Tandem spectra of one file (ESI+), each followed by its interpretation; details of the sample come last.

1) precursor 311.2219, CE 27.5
55.0552/3879 (C4H7+)
67.0551/6812 (C5H7+)
79.0550/4160 (C6H7+)
81.0707/7002 (C6H9+)
91.0549/3701 (C7H7+)
93.0705/5112 (C7H9+)
95.0862/5801 (C7H11+)
105.0703/3870 (C8H9+)
107.0860/4221 (C8H11+)
109.1016/4180 (C8H13+)
209.1175/4270 (C12H17O3+ (C6H14O lost))
237.1119/3660
275.2008/10000 (C18H27O2+ (2 H2O lost))
293.2112/8301 (C18H29O3+ (H2O lost))
What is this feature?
The ion is C18H31O4+.

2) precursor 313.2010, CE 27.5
115.0758/1790 (C6H11O2+ (C11H18O3 lost))
119.0860/1240 (C9H11+ (C8H18O5 lost))
123.0808/2991 (C8H11O+ (C9H18O4 lost))
147.0806/1970 (C10H11O+ (C7H18O4 lost))
151.0756/6729 (C9H11O2+ (C8H18O3 lost))
165.0913/1060 (C10H13O2+ (C7H16O3 lost))
189.1275/1220
193.0861/4331
207.1382/4080 (C13H19O2+ (C4H10O3 lost))
231.1382/1830 (C15H19O2+ (C2H10O3 lost))
249.1488/10000 (C15H21O3+ (C2H8O2 lost))
281.1749/2520 (C16H25O4+ (CH4O lost))
295.1911/1689 (C17H27O4+ (H2O lost))
313.2011/5498 (C17H29O5+ (precursor))
Best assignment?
The ion is C17H29O5+.

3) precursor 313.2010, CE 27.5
105.0704/1050 (C8H9+)
115.0757/1410 (C6H11O2+ (C11H18O3 lost))
119.0858/1310 (C9H11+ (C8H18O5 lost))
123.0807/1750 (C8H11O+ (C9H18O4 lost))
147.0805/2500 (C10H11O+ (C7H18O4 lost))
151.0755/4690 (C9H11O2+ (C8H18O3 lost))
165.0912/1150 (C10H13O2+ (C7H16O3 lost))
193.0861/4570
207.1379/1660 (C13H19O2+ (C4H10O3 lost))
231.1380/1281 (C15H19O2+ (C2H10O3 lost))
249.1486/10000 (C15H21O3+ (C2H8O2 lost))
281.1748/2350 (C16H25O4+ (CH4O lost))
295.1904/1870 (C17H27O4+ (H2O lost))
313.2011/3081 (C17H29O5+ (precursor))
Best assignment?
The ion is C17H29O5+.

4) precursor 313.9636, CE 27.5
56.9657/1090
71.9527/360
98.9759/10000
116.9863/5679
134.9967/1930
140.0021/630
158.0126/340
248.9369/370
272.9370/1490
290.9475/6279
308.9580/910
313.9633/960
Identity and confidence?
Unknown.

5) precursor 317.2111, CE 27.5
69.0706/920 (C5H9+)
81.0705/870 (C6H9+)
91.0549/1350 (C7H7+)
93.0704/2330 (C7H9+)
95.0497/10000 (C6H7O+)
105.0704/1200 (C8H9+)
107.0859/1700 (C8H11+)
121.0651/1120 (C8H9O+ (C12H20O2 lost))
121.1015/3081 (C9H13+ (C11H16O3 lost))
131.0857/1620 (C10H11+ (C10H18O3 lost))
149.0962/1510 (C10H13O+ (C10H16O2 lost))
159.0805/2480 (C11H11O+ (C9H18O2 lost))
167.1068/5210 (C10H15O2+ (C10H14O lost))
317.2110/1340 (C20H29O3+ (precursor))
What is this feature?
The ion is C20H29O3+.

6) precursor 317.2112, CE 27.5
67.0551/4961 (C5H7+)
81.0706/4309 (C6H9+)
93.0705/2759 (C7H9+)
95.0497/3850 (C6H7O+)
105.0703/3230 (C8H9+)
107.0860/4751 (C8H11+)
109.1016/8062 (C8H13+)
119.0859/6138 (C9H11+ (C11H18O3 lost))
133.1014/2820 (C10H13+ (C10H16O3 lost))
137.0963/5059 (C9H13O+ (C11H16O2 lost))
145.1013/2629 (C11H13+ (C9H16O3 lost))
151.0755/3640 (C9H11O2+ (C11H18O lost))
161.0961/2520 (C11H13O+ (C9H16O2 lost))
317.2110/10000 (C20H29O3+ (precursor))
Best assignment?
Ion C20H29O3+, likely [M+H]+ of C20H28O3; structure open.
Ranked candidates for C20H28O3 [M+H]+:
hydroxyretinoate, CC(C=CC1=C(C)C(O)CCC1(C)C)=CC=CC(C)=CC(=O)O: 18%
CC(C=CC1=C(C)C(=O)C(O)CC1(C)C)=CC=CC(C)=CCO: 7%
CC(C=CC=C(C)C=CC(=O)C1(C)CC(O)CC1(C)C)=CC=O: 5%
CC(C=CC=C(C)C=CC12OC1(C)CC(O)CC2(C)C)=CC=O (in silico): 3%
none of these: 67%

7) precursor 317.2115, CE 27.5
67.0551/4690 (C5H7+)
81.0707/2340 (C6H9+)
93.0705/1770 (C7H9+)
95.0498/2090 (C6H7O+)
95.0862/1710 (C7H11+)
107.0860/3611 (C8H11+)
109.1017/7568 (C8H13+)
119.0859/4819 (C9H11+ (C11H18O3 lost))
123.0809/1870 (C8H11O+ (C12H18O2 lost))
137.0963/6279 (C9H13O+ (C11H16O2 lost))
151.0756/4771 (C9H11O2+ (C11H18O lost))
189.1277/2030 (C13H17O+ (C7H12O2 lost))
207.1381/2070 (C13H19O2+ (C7H10O lost))
317.2115/10000 (C20H29O3+ (precursor))
Best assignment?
Ion C20H29O3+, likely [M+H]+ of C20H28O3; structure open.
Ranked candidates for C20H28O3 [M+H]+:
hydroxyretinoate, CC(C=CC1=C(C)C(O)CCC1(C)C)=CC=CC(C)=CC(=O)O: 18%
CC(C=CC1=C(C)C(=O)C(O)CC1(C)C)=CC=CC(C)=CCO: 7%
CC(C=CC=C(C)C=CC(=O)C1(C)CC(O)CC1(C)C)=CC=O: 5%
CC(C=CC=C(C)C=CC12OC1(C)CC(O)CC2(C)C)=CC=O (in silico): 3%
none of these: 67%

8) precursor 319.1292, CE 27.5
136.0394/660 (C7H6NO2+ (C9H13NO3 lost))
138.0916/1830 (C8H12NO+ (C8H7NO4 lost))
164.0343/530 (C8H6NO3+ (C8H13NO2 lost))
177.0548/540 (C10H9O3+ (C6H10N2O2 lost))
182.0452/1510 (C8H8NO4+ (C8H11NO lost))
201.1388/720 (C13H17N2+ (C3H2O5 lost))
229.1338/3440 (C14H17N2O+ (C2H2O4 lost))
255.1131/930 (C15H15N2O2+ (CH2O2 + H2O lost))
257.1287/2220 (C15H17N2O2+ (CH2O3 lost))
273.1241/860 (C15H17N2O3+ (CH2O2 lost))
283.1081/970 (C16H15N2O3+ (2 H2O lost))
284.0919/1281 (C16H14NO4+ (H2O + NH3 lost))
301.1185/3279 (C16H17N2O4+ (H2O lost))
319.1291/10000 (C16H19N2O5+ (precursor))
What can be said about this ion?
The ion is C16H19N2O5+.

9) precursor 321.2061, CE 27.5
55.0551/3950 (C4H7+)
57.0344/6729 (C3H5O+)
67.0551/4490 (C5H7+)
79.0549/4431 (C6H7+)
81.0706/5151 (C6H9+)
83.0499/5049 (C5H7O+)
91.0549/4839 (C7H7+)
93.0705/4880 (C7H9+)
105.0704/4629 (C8H9+)
107.0495/5259 (C7H7O+)
119.0858/3979 (C9H11+)
159.0806/4250 (C11H11O+ (C8H18O3 lost))
233.1539/4951 (C15H21O2+ (C4H8O2 lost))
289.1803/10000 (C18H25O3+ (CH4O lost))
Identity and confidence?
The ion is C19H29O4+.
Ranked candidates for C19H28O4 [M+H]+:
CCC(=O)C=CC1=C(CCCCCCCC(=O)OC)C(=O)CC1: 11%
CCC1=C(C=CC(=O)CCCCCCCC(=O)OC)CCC1=O: 8%
none of these: 81%

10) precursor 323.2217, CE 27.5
57.0344/2781 (C3H5O+)
67.0551/3621 (C5H7+)
79.0550/3081 (C6H7+)
81.0707/4751 (C6H9+)
83.0499/2061 (C5H7O+)
85.0655/2561 (C5H9O+)
93.0706/2520 (C7H9+)
95.0499/3879 (C6H7O+)
109.0652/3511 (C7H9O+)
111.0445/2949 (C6H7O2+)
113.0602/10000 (C6H9O2+)
119.0860/2111 (C9H11+)
273.1854/3269 (C18H25O2+ (CH6O2 lost))
291.1956/8301 (C18H27O3+ (CH4O lost))
Which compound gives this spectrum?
The ion is C19H31O4+.

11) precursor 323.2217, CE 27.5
67.0550/2321 (C5H7+)
79.0550/3181 (C6H7+)
81.0706/8442 (C6H9+)
91.0549/1689 (C7H7+)
93.0704/2180 (C7H9+)
95.0498/2230 (C6H7O+)
95.0860/1340 (C7H11+)
105.0703/1331 (C8H9+)
109.0652/7368 (C7H9O+)
137.0598/1420 (C8H9O2+ (C11H22O2 lost))
221.1537/10000 (C14H21O2+ (C5H10O2 lost))
273.1846/1490 (C18H25O2+ (CH6O2 lost))
291.1953/1801 (C18H27O3+ (CH4O lost))
305.2109/1230 (C19H29O3+ (H2O lost))
Identity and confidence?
The ion is C19H31O4+.

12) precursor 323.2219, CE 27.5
67.0551/2729 (C5H7+)
79.0550/2791 (C6H7+)
81.0706/6079 (C6H9+)
83.0499/2250 (C5H7O+)
91.0549/1930 (C7H7+)
93.0705/2549 (C7H9+)
111.0445/3279 (C6H7O2+)
119.0859/2340 (C9H11+)
163.1118/2159 (C11H15O+ (C8H16O3 lost))
181.1224/2070 (C11H17O2+ (C8H14O2 lost))
191.1066/1899 (C12H15O2+ (C7H16O2 lost))
227.1278/2920 (C12H19O4+ (C7H12 lost))
273.1847/2590 (C18H25O2+ (CH6O2 lost))
291.1956/10000 (C18H27O3+ (CH4O lost))
Best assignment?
Ion C19H31O4+, likely [M+H]+ of C19H30O4; structure open.

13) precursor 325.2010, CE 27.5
55.0551/7930 (C4H7+)
67.0551/6572 (C5H7+)
69.0707/6108 (C5H9+)
79.0549/6611 (C6H7+)
81.0706/10000 (C6H9+)
91.0549/4910 (C7H7+)
93.0704/8081 (C7H9+)
95.0497/6279 (C6H7O+)
97.1017/5688 (C7H13+)
107.0859/5601 (C8H11+)
109.0653/5649 (C7H9O+)
135.0807/7090 (C9H11O+ (C9H18O4 lost))
137.0962/9590 (C9H13O+ (C9H16O4 lost))
289.1804/9810 (C18H25O3+ (2 H2O lost))
Best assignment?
The ion is C18H29O5+.

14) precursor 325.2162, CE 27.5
69.0707/6279 (C5H9+)
91.0548/4861 (C7H7+)
93.0705/10000 (C7H9+)
95.0497/6812 (C6H7O+)
95.0862/6401 (C7H11+)
105.0704/6479 (C8H9+)
107.0861/4919 (C8H11+)
119.0859/5161 (C9H11+)
121.1015/5371 (C9H13+)
133.0651/5659 (C9H9O+ (C13H20O lost))
137.0961/5742 (C9H13O+ (C13H16O lost))
145.1014/4270 (C11H13+ (C11H16O2 lost))
203.1434/4360 (C14H19O+ (C8H10O lost))
325.2163/7598 (C22H29O2+ (precursor))
Annotation?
The ion is C22H29O2+.

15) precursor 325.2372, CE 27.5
55.0551/3950 (C4H7+)
67.0551/6782 (C5H7+)
69.0707/3640 (C5H9+)
79.0551/4771 (C6H7+)
81.0706/10000 (C6H9+)
91.0549/5200 (C7H7+)
93.0705/6880 (C7H9+)
95.0498/4929 (C6H7O+)
95.0861/5688 (C7H11+)
105.0704/4829 (C8H9+)
107.0860/4041 (C8H11+)
119.0859/4519 (C9H11+)
133.1013/4370 (C10H13+ (C9H20O4 lost))
275.2008/8960 (C18H27O2+ (CH6O2 lost))
Annotation?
The ion is C19H33O4+.

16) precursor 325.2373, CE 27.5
55.0552/5010 (C4H7+)
67.0551/3301 (C5H7+)
79.0551/3689 (C6H7+)
81.0706/3540 (C6H9+)
83.0862/4009 (C6H11+)
95.0497/8071 (C6H7O+)
107.0861/3650 (C8H11+)
111.0446/3701 (C6H7O2+)
125.0963/3301 (C8H13O+)
149.0962/4021 (C10H13O+ (C9H20O3 lost))
163.1122/4241 (C11H15O+ (C8H18O3 lost))
223.1329/7559 (C13H19O3+ (C6H14O lost))
275.2009/9409 (C18H27O2+ (CH6O2 lost))
293.2113/10000 (C18H29O3+ (CH4O lost))
Annotation?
Ion C19H33O4+, likely [M+H]+ of C19H32O4; structure open.

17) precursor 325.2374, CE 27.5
67.0551/4861 (C5H7+)
69.0707/3220 (C5H9+)
79.0550/3789 (C6H7+)
81.0706/10000 (C6H9+)
91.0549/2959 (C7H7+)
93.0705/3230 (C7H9+)
95.0861/3379 (C7H11+)
97.0652/2350 (C6H9O+)
105.0703/3579 (C8H9+)
109.0652/3369 (C7H9O+)
119.0859/2729 (C9H11+)
133.1013/2330 (C10H13+ (C9H20O4 lost))
147.1171/2250 (C11H15+ (C8H18O4 lost))
275.2008/7202 (C18H27O2+ (CH6O2 lost))
Annotation?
The ion is C19H33O4+.

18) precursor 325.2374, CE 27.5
67.0551/6621 (C5H7+)
69.0707/6030 (C5H9+)
79.0549/5752 (C6H7+)
81.0706/8691 (C6H9+)
91.0549/6821 (C7H7+)
93.0705/10000 (C7H9+)
95.0498/6992 (C6H7O+)
95.0861/8872 (C7H11+)
105.0704/6499 (C8H9+)
107.0860/6162 (C8H11+)
109.1016/5122 (C8H13+)
119.0859/6372 (C9H11+)
121.1015/5361 (C9H13+)
275.2010/9502 (C18H27O2+ (CH6O2 lost))
Best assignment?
The ion is C19H33O4+.

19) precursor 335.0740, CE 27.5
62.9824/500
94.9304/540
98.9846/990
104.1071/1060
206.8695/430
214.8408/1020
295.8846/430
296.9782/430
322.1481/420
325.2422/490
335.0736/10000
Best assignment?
Unknown.

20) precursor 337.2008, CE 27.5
69.0344/790 (C4H5O+)
81.0706/540 (C6H9+)
97.0290/3779 (C5H5O2+)
123.0807/960 (C8H11O+)
129.0553/560 (C6H9O3+)
151.0755/3550 (C9H11O2+ (C10H18O3 lost))
161.0959/490 (C11H13O+ (C8H16O4 lost))
175.1118/1050 (C12H15O+ (C7H14O4 lost))
179.0704/580 (C10H11O3+ (C9H18O2 lost))
189.1275/910 (C13H17O+ (C6H12O4 lost))
207.1382/1630 (C13H19O2+ (C6H10O3 lost))
217.1223/560 (C14H17O2+ (C5H12O3 lost))
235.1329/5879 (C14H19O3+ (C5H10O2 lost))
337.2010/10000 (C19H29O5+ (precursor))
Annotation?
The ion is C19H29O5+.

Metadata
Study organism: Begonia cucullata
MS platform: Q Exactive
Dataset: Reference metabolome of Begonia cucullata, several tissues, redundant spectra removed
